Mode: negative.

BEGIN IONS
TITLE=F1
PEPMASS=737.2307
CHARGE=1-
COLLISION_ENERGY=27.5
71.0138 42 C3H3O2-
132.0218 138
134.0375 201 C8H6O2-•
160.0167 769
175.0402 999 C10H7O3-
193.0508 209 C10H9O4-
255.0295 41
283.0258 59
285.0409 69 C15H9O6-
337.0931 193 C16H17O8-
399.1297 617 C18H23O10-
737.2299 291 C34H41O18- (precursor)
END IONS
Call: Ion C34H41O18-, likely [M-H]- of C34H42O18; structure open. Class: Cinnamic acids and derivatives.

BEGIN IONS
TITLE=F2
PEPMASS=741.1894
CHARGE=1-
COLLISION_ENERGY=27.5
227.0351 108
255.0301 347
283.0251 361
284.0327 318 C15H8O6-•
285.0407 919 C15H9O6-
447.0934 46 C21H19O11-
579.1359 999 C26H27O15-
580.1380 88
741.1882 74 C32H37O20- (precursor)
END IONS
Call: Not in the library, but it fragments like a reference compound (CC1OC(Oc2cc(O)c3c(=O)c(OC4OC(CO)C(O)C(O)C4OC4OCC(O)(CO)C4O)c(-c4ccc(O)cc4)oc3c2)C(O)C(O)C1O) offset by +15.9949 = +O. 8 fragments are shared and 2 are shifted. That gives C32H38O20 ([M-H]-). Likely change: an extra oxygen (hydroxylated or oxidized form). The formula is firmer than the structure.

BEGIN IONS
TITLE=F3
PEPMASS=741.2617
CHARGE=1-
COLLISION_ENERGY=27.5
137.0245 54
151.0038 92
166.0272 376 C8H6O4-•
181.0508 520 C9H9O4-
387.1086 99 C20H19O8-
402.1321 74
417.1557 999 C22H25O8-
418.1595 84
END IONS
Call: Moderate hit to Eleutheroside E, COc1cc(C2OCC3C(c4cc(OC)c(OC5OC(CO)C(O)C(O)C5O)c(OC)c4)OCC23)cc(OC)c1OC1OC(CO)C(O)C(O)C1O; C34H46O18 as [M-H]-. The formula is firmer than the structure. (Lignan glycosides).

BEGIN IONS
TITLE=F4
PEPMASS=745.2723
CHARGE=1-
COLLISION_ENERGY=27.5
61.9884 150
122.0376 135 C7H6O2-•
136.0165 96
149.0244 136 C8H5O3-
150.0324 899 C8H6O3-•
151.0403 121 C8H7O3-
165.0558 999 C9H9O3-
166.0273 96
181.0508 101 C9H9O4-
195.0663 891 C10H11O4-
300.0275 84
387.1451 250 C21H23O7-
497.2758 215
583.2183 201 C31H35O11-
END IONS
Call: Composition C37H45O16-; not identified further. Class: Lignan glycosides.

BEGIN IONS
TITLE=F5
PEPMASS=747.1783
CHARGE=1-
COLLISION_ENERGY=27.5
183.0453 45 C12H7O2-
255.0301 457
283.0250 999
284.0301 41
416.0754 393 C20H16O10-•
747.1784 257 C34H35O19- (precursor)
END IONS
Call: Ion C34H35O19-, likely [M-H]- of C34H36O19; structure open. Class: Flavonoids.

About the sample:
Source given for the study: Aconitum carmichaelii
MS platform: Q Exactive
Project: Reference metabolome of Aconitum carmichaelii, several tissues, redundant spectra removed
